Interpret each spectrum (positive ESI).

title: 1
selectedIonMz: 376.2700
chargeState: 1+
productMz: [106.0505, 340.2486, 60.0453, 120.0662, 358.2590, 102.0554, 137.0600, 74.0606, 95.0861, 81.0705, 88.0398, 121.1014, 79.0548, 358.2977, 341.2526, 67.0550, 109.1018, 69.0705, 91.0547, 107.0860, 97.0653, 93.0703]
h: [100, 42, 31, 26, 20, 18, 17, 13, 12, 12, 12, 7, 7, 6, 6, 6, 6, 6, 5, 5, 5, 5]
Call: Likely formula C19H37NO6 ([M+H]+, ion C19H38NO6+). Observed at 13.4 min.
Peak formulas, by exact mass: 137.0600 = C8H9O2+; 121.1014 = C9H13+; 120.0662 = C4H10NO3+; 109.1018 = C8H13+; 107.0860 = C8H11+; 106.0505 = C3H8NO3+; 102.0554 = C4H8NO2+; 97.0653 = C6H9O+; 95.0861 = C7H11+; 93.0703 = C7H9+; 91.0547 = C7H7+; 88.0398 = C3H6NO2+; 81.0705 = C6H9+; 79.0548 = C6H7+; 74.0606 = C3H8NO+; 69.0705 = C5H9+; 67.0550 = C5H7+; 60.0453 = C2H6NO+

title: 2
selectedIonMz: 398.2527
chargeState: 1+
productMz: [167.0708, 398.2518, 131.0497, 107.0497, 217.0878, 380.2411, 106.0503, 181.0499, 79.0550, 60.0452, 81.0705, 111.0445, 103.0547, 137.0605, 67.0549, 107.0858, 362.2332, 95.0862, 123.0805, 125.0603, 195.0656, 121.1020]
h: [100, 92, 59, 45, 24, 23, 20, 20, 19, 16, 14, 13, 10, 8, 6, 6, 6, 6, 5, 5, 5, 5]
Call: Likely formula C19H37NO6 ([M+Na]+, ion C19H37NNaO6+). Another ion of the same compound would help confirm this. Observed at 13.4 min.
Peak formulas, by exact mass: 398.2518 = C19H37NNaO6+ precursor; 195.0656 = C10H11O4+; 181.0499 = C9H9O4+; 167.0708 = C9H11O3+; 137.0605 = C8H9O2+; 131.0497 = C9H7O+; 125.0603 = C7H9O2+; 123.0805 = C8H11O+; 121.1020 = C9H13+; 111.0445 = C6H7O2+; 107.0858 = C8H11+; 107.0497 = C7H7O+; 106.0503 = C3H8NO3+; 103.0547 = C8H7+; 95.0862 = C7H11+; 81.0705 = C6H9+; 79.0550 = C6H7+; 67.0549 = C5H7+; 60.0452 = C2H6NO+

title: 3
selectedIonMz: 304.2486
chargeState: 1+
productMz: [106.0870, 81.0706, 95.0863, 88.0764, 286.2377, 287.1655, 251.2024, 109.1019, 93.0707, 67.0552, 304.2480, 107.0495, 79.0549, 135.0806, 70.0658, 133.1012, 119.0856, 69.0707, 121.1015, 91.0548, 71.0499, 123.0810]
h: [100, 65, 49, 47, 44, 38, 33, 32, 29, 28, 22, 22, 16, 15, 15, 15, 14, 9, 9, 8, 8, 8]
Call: Composition C16H34NO4+; not identified further. Observed at 13.5 min.
Peak formulas, by exact mass: 304.2480 = C16H34NO4+ precursor; 251.2024 = C16H27O2+ loss of 2 H2O + NH3; 135.0806 = C9H11O+; 133.1012 = C10H13+; 123.0810 = C8H11O+; 121.1015 = C9H13+; 119.0856 = C9H11+; 109.1019 = C8H13+; 107.0495 = C7H7O+; 106.0870 = C4H12NO2+; 95.0863 = C7H11+; 93.0707 = C7H9+; 91.0548 = C7H7+; 88.0764 = C4H10NO+; 81.0706 = C6H9+; 79.0549 = C6H7+; 71.0499 = C4H7O+; 70.0658 = C4H8N+; 69.0707 = C5H9+; 67.0552 = C5H7+

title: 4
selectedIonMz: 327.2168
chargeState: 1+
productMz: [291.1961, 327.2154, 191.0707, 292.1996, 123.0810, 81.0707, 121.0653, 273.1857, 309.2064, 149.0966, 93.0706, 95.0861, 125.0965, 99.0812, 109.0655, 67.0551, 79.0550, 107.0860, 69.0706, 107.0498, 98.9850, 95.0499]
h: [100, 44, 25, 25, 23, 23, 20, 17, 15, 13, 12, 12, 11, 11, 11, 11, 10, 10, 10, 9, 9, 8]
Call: Composition C18H31O5+; not identified further. Observed at 13.5 min.
Peak formulas, by exact mass: 327.2154 = C18H31O5+ precursor; 291.1961 = C18H27O3+ loss of 2 H2O; 273.1857 = C18H25O2+ loss of 3 H2O; 149.0966 = C10H13O+; 125.0965 = C8H13O+; 123.0810 = C8H11O+; 121.0653 = C8H9O+; 109.0655 = C7H9O+; 107.0860 = C8H11+; 107.0498 = C7H7O+; 99.0812 = C6H11O+; 95.0861 = C7H11+; 95.0499 = C6H7O+; 93.0706 = C7H9+; 81.0707 = C6H9+; 79.0550 = C6H7+; 69.0706 = C5H9+; 67.0551 = C5H7+

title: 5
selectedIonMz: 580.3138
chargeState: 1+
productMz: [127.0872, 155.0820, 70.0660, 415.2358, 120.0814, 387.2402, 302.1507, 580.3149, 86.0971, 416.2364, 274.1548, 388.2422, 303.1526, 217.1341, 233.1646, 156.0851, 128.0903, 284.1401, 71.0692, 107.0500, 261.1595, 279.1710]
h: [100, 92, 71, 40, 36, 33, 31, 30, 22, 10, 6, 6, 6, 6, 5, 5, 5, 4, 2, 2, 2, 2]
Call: Likely formula C31H41N5O6 ([M+H]+, ion C31H42N5O6+). Likely class: Polypeptides. Observed at 13.5 min.
Peak formulas, by exact mass: 580.3149 = C31H42N5O6+ precursor; 415.2358 = C22H31N4O4+; 387.2402 = C21H31N4O3+; 302.1507 = C16H20N3O3+; 217.1341 = C13H17N2O+; 155.0820 = C7H11N2O2+; 127.0872 = C6H11N2O+; 120.0814 = C8H10N+; 86.0971 = C5H12N+; 70.0660 = C4H8N+
Ranked candidates for C31H41N5O6 [M+H]+: CCC(C)C(NC(=O)C(Cc1ccccc1)NC(=O)C1CCCN1C(=O)CN)C(=O)NC(Cc1ccccc1)C(=O)O (in silico), p=12%; other, p=88%

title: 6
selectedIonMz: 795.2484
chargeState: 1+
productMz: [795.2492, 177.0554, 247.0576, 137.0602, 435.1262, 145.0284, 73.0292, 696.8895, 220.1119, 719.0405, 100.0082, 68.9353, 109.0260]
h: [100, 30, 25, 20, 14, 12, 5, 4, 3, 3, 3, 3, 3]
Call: Likely formula C38H44O17 ([M+Na]+, ion C38H44NaO17+). Observed at 13.5 min.
Peak formulas, by exact mass: 795.2492 = C38H44NaO17+ precursor; 435.1262 = C28H19O5+; 177.0554 = C10H9O3+; 145.0284 = C9H5O2+; 137.0602 = C8H9O2+; 109.0260 = C4H6NaO2+; 73.0292 = C3H5O2+

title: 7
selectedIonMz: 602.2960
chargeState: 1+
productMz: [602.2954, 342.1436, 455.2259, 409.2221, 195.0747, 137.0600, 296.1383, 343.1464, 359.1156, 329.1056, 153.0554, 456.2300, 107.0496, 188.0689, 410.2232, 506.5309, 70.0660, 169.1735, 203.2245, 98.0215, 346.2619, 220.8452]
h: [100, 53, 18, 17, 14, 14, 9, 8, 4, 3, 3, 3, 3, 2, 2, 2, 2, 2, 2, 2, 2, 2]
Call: Likely formula C31H41N5O6 ([M+Na]+, ion C31H41N5NaO6+). Likely class: Polypeptides. Observed at 13.5 min.
Peak formulas, by exact mass: 602.2954 = C31H41N5NaO6+ precursor; 409.2221 = C21H30N4NaO3+; 359.1156 = C20H15N4O3+; 329.1056 = C19H13N4O2+; 296.1383 = C15H19N3NaO2+; 195.0747 = C7H12N2NaO3+; 188.0689 = C9H11NNaO2+; 153.0554 = C8H9O3+; 137.0600 = C8H9O2+; 107.0496 = C7H7O+; 70.0660 = C4H8N+

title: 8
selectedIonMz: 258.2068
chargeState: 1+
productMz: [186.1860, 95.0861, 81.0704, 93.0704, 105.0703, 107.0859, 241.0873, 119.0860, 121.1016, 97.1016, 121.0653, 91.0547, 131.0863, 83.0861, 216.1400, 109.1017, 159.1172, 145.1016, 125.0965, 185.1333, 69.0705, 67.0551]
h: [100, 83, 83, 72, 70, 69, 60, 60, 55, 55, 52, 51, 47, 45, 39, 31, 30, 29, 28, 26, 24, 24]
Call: Composition C14H28NO3+; not identified further. Observed at 13.5 min.
Peak formulas, by exact mass: 186.1860 = C11H24NO+ loss of C3H4O2; 159.1172 = C12H15+ loss of C2H13NO3; 145.1016 = C11H13+; 131.0863 = C10H11+; 125.0965 = C8H13O+; 121.1016 = C9H13+; 121.0653 = C8H9O+; 119.0860 = C9H11+; 109.1017 = C8H13+; 107.0859 = C8H11+; 105.0703 = C8H9+; 97.1016 = C7H13+; 95.0861 = C7H11+; 93.0704 = C7H9+; 91.0547 = C7H7+; 83.0861 = C6H11+; 81.0704 = C6H9+; 69.0705 = C5H9+; 67.0551 = C5H7+

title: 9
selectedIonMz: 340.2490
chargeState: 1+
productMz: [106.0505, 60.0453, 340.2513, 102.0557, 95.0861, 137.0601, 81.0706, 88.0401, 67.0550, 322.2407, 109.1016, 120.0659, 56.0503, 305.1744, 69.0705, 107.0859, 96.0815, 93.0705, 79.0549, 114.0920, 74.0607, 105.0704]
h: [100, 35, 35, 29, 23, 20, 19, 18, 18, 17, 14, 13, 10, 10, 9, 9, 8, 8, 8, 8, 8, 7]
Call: Likely formula C19H33NO4 ([M+H]+, ion C19H34NO4+). Observed at 13.5 min.
Peak formulas, by exact mass: 340.2513 = C19H34NO4+ precursor; 137.0601 = C8H9O2+; 120.0659 = C4H10NO3+; 114.0920 = C6H12NO+; 109.1016 = C8H13+; 107.0859 = C8H11+; 106.0505 = C3H8NO3+; 105.0704 = C8H9+; 102.0557 = C4H8NO2+; 96.0815 = C6H10N+; 95.0861 = C7H11+; 93.0705 = C7H9+; 88.0401 = C3H6NO2+; 81.0706 = C6H9+; 79.0549 = C6H7+; 74.0607 = C3H8NO+; 69.0705 = C5H9+; 67.0550 = C5H7+; 60.0453 = C2H6NO+; 56.0503 = C3H6N+

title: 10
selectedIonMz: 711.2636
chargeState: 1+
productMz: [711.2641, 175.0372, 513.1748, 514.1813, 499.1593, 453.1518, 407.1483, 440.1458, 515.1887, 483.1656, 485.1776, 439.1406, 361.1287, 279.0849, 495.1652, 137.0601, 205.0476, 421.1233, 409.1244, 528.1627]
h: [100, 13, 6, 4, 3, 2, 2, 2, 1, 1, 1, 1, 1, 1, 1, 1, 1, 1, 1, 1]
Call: Likely formula C35H44O14 ([M+Na]+, ion C35H44NaO14+). Observed at 13.6 min.
Peak formulas, by exact mass: 711.2641 = C35H44NaO14+ precursor; 513.1748 = C25H30NaO10+; 499.1593 = C24H28NaO10+; 495.1652 = C25H28NaO9+; 483.1656 = C24H28NaO9+; 440.1458 = C22H25NaO8+•; 439.1406 = C24H23O8+; 407.1483 = C22H24NaO6+; 361.1287 = C17H22NaO7+; 279.0849 = C12H16NaO6+; 205.0476 = C9H10NaO4+; 175.0372 = C8H8NaO3+; 137.0601 = C8H9O2+

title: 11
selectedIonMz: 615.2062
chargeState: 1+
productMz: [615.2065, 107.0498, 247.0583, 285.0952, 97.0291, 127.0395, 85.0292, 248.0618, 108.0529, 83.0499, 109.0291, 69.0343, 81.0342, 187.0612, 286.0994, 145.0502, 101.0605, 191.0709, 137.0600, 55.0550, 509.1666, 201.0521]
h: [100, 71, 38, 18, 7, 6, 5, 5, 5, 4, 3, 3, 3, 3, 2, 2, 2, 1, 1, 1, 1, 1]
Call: Likely formula C29H36O13 ([M+Na]+, ion C29H36NaO13+). Observed at 13.6 min.
Peak formulas, by exact mass: 615.2065 = C29H36NaO13+ precursor; 285.0952 = C11H18NaO7+; 247.0583 = C11H12NaO5+; 127.0395 = C6H7O3+; 109.0291 = C6H5O2+; 107.0498 = C7H7O+; 97.0291 = C5H5O2+; 85.0292 = C4H5O2+; 83.0499 = C5H7O+; 69.0343 = C4H5O+

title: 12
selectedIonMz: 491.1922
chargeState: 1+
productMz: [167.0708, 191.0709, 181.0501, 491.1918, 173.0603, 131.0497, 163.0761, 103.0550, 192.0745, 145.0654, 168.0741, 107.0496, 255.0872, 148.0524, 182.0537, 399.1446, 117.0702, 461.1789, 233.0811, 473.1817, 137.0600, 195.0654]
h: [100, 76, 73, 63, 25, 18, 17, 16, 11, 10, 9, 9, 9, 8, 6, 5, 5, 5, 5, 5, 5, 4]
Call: Composition C25H31O10+; not identified further. Observed at 13.6 min.
Peak formulas, by exact mass: 491.1918 = C25H31O10+ precursor; 473.1817 = C25H29O9+ loss of H2O; 255.0872 = C12H15O6+; 195.0654 = C10H11O4+; 191.0709 = C11H11O3+; 181.0501 = C9H9O4+; 173.0603 = C11H9O2+; 167.0708 = C9H11O3+; 163.0761 = C10H11O2+; 145.0654 = C10H9O+; 137.0600 = C8H9O2+; 131.0497 = C9H7O+; 117.0702 = C9H9+; 107.0496 = C7H7O+; 103.0550 = C8H7+

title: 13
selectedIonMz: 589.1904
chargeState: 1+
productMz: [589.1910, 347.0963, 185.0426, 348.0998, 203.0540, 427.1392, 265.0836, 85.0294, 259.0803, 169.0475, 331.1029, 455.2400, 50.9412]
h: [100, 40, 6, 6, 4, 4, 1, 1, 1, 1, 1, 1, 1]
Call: Likely formula C27H34O13 ([M+Na]+, ion C27H34NaO13+). Observed at 13.6 min.
Peak formulas, by exact mass: 589.1910 = C27H34NaO13+ precursor; 427.1392 = C21H24NaO8+; 347.0963 = C12H20NaO10+; 203.0540 = C6H12NaO6+; 185.0426 = C6H10NaO5+

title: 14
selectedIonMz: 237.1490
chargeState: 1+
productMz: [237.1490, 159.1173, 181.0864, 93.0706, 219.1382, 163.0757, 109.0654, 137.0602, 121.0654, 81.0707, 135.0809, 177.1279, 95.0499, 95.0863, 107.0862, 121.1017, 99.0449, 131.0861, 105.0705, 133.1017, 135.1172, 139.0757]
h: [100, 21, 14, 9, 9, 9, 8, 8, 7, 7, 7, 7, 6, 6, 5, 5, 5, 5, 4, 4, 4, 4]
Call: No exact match. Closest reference: 5-(6-Methyl-6-hydroxyheptyl)furan-2(5H)-one, CC(C)(O)CCCCCC1C=CC(=O)O1 ([M+H-H2O]+ 195.1380), shifted by +42.0106 (+C2H2O). That gives C14H21O3+. The link is tentative. Observed at 13.6 min.
Peak formulas, by exact mass: 237.1490 = C14H21O3+ precursor; 219.1382 = C14H19O2+ loss of H2O; 181.0864 = C10H13O3+ loss of C4H8; 177.1279 = C12H17O+ loss of C2H4O2; 163.0757 = C10H11O2+ loss of C4H10O; 159.1173 = C12H15+ loss of C2H6O3; 139.0757 = C8H11O2+ loss of C6H10O; 137.0602 = C8H9O2+; 135.1172 = C10H15+; 135.0809 = C9H11O+; 133.1017 = C10H13+; 131.0861 = C10H11+; 121.1017 = C9H13+; 121.0654 = C8H9O+; 109.0654 = C7H9O+; 107.0862 = C8H11+; 105.0705 = C8H9+; 95.0863 = C7H11+; 95.0499 = C6H7O+; 93.0706 = C7H9+; 81.0707 = C6H9+

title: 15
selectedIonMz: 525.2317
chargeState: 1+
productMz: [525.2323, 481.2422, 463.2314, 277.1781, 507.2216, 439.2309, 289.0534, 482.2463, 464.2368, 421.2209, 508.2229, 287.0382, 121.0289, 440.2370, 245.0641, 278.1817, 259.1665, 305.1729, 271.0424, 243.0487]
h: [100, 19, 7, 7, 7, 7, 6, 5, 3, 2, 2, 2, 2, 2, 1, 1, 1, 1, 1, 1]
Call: Likely formula C24H38O11 ([M+Na]+, ion C24H38NaO11+). Observed at 13.6 min.
Peak formulas, by exact mass: 525.2323 = C24H38NaO11+ precursor; 507.2216 = C24H36NaO10+ loss of H2O; 481.2422 = C23H38NaO9+ loss of CO2; 463.2314 = C23H36NaO8+ loss of CH2O3; 421.2209 = C21H34NaO7+; 287.0382 = C9H12NaO9+; 277.1781 = C15H26NaO3+; 245.0641 = C8H14NaO7+; 121.0289 = C7H5O2+

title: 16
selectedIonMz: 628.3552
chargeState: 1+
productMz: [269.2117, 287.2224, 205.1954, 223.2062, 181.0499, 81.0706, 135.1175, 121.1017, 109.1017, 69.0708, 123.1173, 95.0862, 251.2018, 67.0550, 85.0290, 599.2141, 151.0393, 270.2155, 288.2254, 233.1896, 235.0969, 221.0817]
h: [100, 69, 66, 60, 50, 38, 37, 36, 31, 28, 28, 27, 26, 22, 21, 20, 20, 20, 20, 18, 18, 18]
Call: Likely formula C28H50O14 ([M+NH4]+, ion C28H54NO14+). Observed at 13.6 min.
Peak formulas, by exact mass: 287.2224 = C16H31O4+; 269.2117 = C16H29O3+; 251.2018 = C16H27O2+; 235.0969 = C13H15O4+; 223.2062 = C15H27O+; 221.0817 = C12H13O4+; 205.1954 = C15H25+; 181.0499 = C9H9O4+; 151.0393 = C8H7O3+; 135.1175 = C10H15+; 123.1173 = C9H15+; 121.1017 = C9H13+; 109.1017 = C8H13+; 95.0862 = C7H11+; 85.0290 = C4H5O2+; 81.0706 = C6H9+; 69.0708 = C5H9+; 67.0550 = C5H7+
Ranked candidates for C28H50O14 [M+NH4]+: O=C(CCCCCCCCCCCCCCC(=O)OC1OC(CO)C(O)C(O)C1O)OC1OC(CO)C(O)C(O)C1O (in silico), p=9%; O=C(O)CCCCCCCCCCCCCCC(=O)OC1OC(CO)C(O)C(O)C1OC1OC(CO)C(O)C(O)C1O (in silico), p=3%; other, p=88%

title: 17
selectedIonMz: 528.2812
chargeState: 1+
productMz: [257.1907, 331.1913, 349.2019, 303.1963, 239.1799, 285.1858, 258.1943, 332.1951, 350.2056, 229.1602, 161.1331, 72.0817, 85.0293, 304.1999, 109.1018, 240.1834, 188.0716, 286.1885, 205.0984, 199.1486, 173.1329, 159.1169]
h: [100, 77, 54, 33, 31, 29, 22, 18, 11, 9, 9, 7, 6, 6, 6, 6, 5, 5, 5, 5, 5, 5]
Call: Likely formula C26H38O10 ([M+NH4]+, ion C26H42NO10+). Likely class: Prenol lipids. Observed at 13.7 min.
Peak formulas, by exact mass: 349.2019 = C20H29O5+; 331.1913 = C20H27O4+; 303.1963 = C19H27O3+; 285.1858 = C19H25O2+; 257.1907 = C18H25O+; 239.1799 = C18H23+; 229.1602 = C16H21O+; 199.1486 = C15H19+; 188.0716 = C11H10NO2+; 173.1329 = C13H17+; 161.1331 = C12H17+; 159.1169 = C12H15+; 109.1018 = C8H13+; 85.0293 = C4H5O2+

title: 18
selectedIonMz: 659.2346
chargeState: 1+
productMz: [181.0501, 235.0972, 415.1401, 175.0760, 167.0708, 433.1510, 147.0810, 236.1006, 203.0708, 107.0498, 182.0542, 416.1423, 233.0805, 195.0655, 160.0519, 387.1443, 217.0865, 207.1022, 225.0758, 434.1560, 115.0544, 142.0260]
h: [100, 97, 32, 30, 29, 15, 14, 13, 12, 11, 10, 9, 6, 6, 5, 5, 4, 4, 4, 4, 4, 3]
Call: Likely formula C33H38O14 ([M+H]+, ion C33H39O14+). Likely class: Furanoid lignans. Observed at 13.7 min.
Peak formulas, by exact mass: 433.1510 = C22H25O9+; 415.1401 = C22H23O8+; 235.0972 = C13H15O4+; 217.0865 = C13H13O3+; 207.1022 = C12H15O3+; 203.0708 = C12H11O3+; 195.0655 = C10H11O4+; 181.0501 = C9H9O4+; 175.0760 = C11H11O2+; 167.0708 = C9H11O3+; 147.0810 = C10H11O+; 107.0498 = C7H7O+

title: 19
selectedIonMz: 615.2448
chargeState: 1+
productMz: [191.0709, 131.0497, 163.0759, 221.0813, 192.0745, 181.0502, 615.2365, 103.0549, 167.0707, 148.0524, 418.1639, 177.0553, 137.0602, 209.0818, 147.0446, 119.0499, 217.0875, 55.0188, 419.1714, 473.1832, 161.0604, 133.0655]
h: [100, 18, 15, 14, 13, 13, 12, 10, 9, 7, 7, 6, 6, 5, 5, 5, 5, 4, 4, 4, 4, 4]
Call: Likely formula C32H38O12 ([M+H]+, ion C32H39O12+). Observed at 13.7 min.
Peak formulas, by exact mass: 419.1714 = C22H27O8+; 221.0813 = C12H13O4+; 217.0875 = C13H13O3+; 209.0818 = C11H13O4+; 191.0709 = C11H11O3+; 181.0502 = C9H9O4+; 177.0553 = C10H9O3+; 167.0707 = C9H11O3+; 163.0759 = C10H11O2+; 147.0446 = C9H7O2+; 137.0602 = C8H9O2+; 131.0497 = C9H7O+; 119.0499 = C8H7O+; 103.0549 = C8H7+; 55.0188 = C3H3O+
Ranked candidates for C32H38O12 [M+H]+: buddlenol C, COc1cc(C(O)C(CO)Oc2c(OC)cc(C3OCC4C(c5cc(OC)c(O)c(OC)c5)OCC34)cc2OC)ccc1O, p=18%; other, p=82%

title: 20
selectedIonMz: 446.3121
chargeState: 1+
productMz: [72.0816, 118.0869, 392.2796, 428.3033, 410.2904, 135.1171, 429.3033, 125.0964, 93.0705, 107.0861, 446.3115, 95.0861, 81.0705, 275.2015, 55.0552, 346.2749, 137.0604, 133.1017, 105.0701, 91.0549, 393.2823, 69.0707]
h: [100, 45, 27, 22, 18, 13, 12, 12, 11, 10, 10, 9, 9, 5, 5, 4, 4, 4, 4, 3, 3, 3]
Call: Likely formula C23H43NO7 ([M+H]+, ion C23H44NO7+). Observed at 13.8 min.
Peak formulas, by exact mass: 446.3115 = C23H44NO7+ precursor; 428.3033 = C23H42NO6+ loss of H2O; 346.2749 = C22H36NO2+; 135.1171 = C10H15+; 125.0964 = C8H13O+; 118.0869 = C5H12NO2+; 107.0861 = C8H11+; 95.0861 = C7H11+; 93.0705 = C7H9+; 81.0705 = C6H9+; 72.0816 = C4H10N+; 55.0552 = C4H7+

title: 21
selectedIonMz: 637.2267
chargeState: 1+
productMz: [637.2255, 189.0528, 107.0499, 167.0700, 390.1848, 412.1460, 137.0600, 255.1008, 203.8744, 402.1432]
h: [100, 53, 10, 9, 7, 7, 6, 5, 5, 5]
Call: Likely formula C32H38O12 ([M+Na]+, ion C32H38NaO12+). Another ion of the same compound would help confirm this. Observed at 13.8 min.
Peak formulas, by exact mass: 637.2255 = C32H38NaO12+ precursor; 390.1848 = C25H26O4+•; 255.1008 = C14H16NaO3+; 189.0528 = C9H10NaO3+; 137.0600 = C8H9O2+; 107.0499 = C7H7O+

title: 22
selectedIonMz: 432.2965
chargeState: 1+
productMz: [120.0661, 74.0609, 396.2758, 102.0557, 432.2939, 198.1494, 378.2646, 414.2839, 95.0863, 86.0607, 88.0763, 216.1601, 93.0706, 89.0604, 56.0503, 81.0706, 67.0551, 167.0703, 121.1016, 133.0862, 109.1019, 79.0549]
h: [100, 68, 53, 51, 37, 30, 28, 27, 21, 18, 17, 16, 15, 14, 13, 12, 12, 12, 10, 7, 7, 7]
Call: Likely formula C22H41NO7 ([M+H]+, ion C22H42NO7+). Likely class: Carboxylic acids and derivatives. Observed at 13.8 min.
Peak formulas, by exact mass: 432.2939 = C22H42NO7+ precursor; 396.2758 = C22H38NO5+ loss of 2 H2O; 216.1601 = C11H22NO3+; 198.1494 = C11H20NO2+; 167.0703 = C9H11O3+; 133.0862 = C6H13O3+; 121.1016 = C9H13+; 120.0661 = C4H10NO3+; 109.1019 = C8H13+; 102.0557 = C4H8NO2+; 95.0863 = C7H11+; 93.0706 = C7H9+; 89.0604 = C4H9O2+; 88.0763 = C4H10NO+; 86.0607 = C4H8NO+; 81.0706 = C6H9+; 79.0549 = C6H7+; 74.0609 = C3H8NO+; 67.0551 = C5H7+; 56.0503 = C3H6N+

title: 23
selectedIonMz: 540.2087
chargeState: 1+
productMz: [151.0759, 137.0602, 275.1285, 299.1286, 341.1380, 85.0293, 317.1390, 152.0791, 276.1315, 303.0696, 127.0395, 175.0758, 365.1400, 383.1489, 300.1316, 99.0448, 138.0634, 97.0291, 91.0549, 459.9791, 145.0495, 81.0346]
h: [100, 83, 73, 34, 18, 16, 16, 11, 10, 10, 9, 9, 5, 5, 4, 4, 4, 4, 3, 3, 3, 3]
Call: Likely formula C25H30O12 ([M+NH4]+, ion C25H34NO12+). Likely class: Stilbenes. Observed at 13.8 min.
Peak formulas, by exact mass: 365.1400 = C22H21O5+; 299.1286 = C18H19O4+; 275.1285 = C16H19O4+; 175.0758 = C11H11O2+; 151.0759 = C9H11O2+; 137.0602 = C8H9O2+; 127.0395 = C6H7O3+; 85.0293 = C4H5O2+

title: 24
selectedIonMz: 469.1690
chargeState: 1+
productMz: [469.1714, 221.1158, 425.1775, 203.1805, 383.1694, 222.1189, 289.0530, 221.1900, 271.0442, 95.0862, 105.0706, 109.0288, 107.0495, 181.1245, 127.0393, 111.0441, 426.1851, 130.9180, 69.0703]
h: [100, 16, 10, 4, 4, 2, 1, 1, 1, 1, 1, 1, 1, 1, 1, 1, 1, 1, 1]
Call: Likely formula C20H30O11 ([M+Na]+, ion C20H30NaO11+). Observed at 13.8 min.
Peak formulas, by exact mass: 469.1714 = C20H30NaO11+ precursor; 383.1694 = C17H28NaO8+ loss of C3H2O3; 271.0442 = C9H12NaO8+; 221.1158 = C11H18NaO3+; 203.1805 = C15H23+; 127.0393 = C6H7O3+; 111.0441 = C6H7O2+; 109.0288 = C6H5O2+; 107.0495 = C7H7O+; 105.0706 = C8H9+; 95.0862 = C7H11+; 69.0703 = C5H9+

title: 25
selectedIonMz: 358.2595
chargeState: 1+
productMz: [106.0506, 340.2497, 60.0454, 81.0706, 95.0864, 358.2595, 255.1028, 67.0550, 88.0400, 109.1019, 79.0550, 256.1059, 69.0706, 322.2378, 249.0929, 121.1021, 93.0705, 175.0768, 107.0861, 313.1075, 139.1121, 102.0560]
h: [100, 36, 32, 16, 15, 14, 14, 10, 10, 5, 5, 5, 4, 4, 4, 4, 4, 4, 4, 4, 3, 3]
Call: Likely formula C19H35NO5 ([M+H]+, ion C19H36NO5+). Observed at 13.8 min.
Peak formulas, by exact mass: 358.2595 = C19H36NO5+ precursor; 340.2497 = C19H34NO4+ loss of H2O; 109.1019 = C8H13+; 106.0506 = C3H8NO3+; 95.0864 = C7H11+; 88.0400 = C3H6NO2+; 81.0706 = C6H9+; 79.0550 = C6H7+; 69.0706 = C5H9+; 67.0550 = C5H7+; 60.0454 = C2H6NO+

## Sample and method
Organism: Cyrtopodium glutiniferum
Mass spectrometer: Q Exactive Plus
Study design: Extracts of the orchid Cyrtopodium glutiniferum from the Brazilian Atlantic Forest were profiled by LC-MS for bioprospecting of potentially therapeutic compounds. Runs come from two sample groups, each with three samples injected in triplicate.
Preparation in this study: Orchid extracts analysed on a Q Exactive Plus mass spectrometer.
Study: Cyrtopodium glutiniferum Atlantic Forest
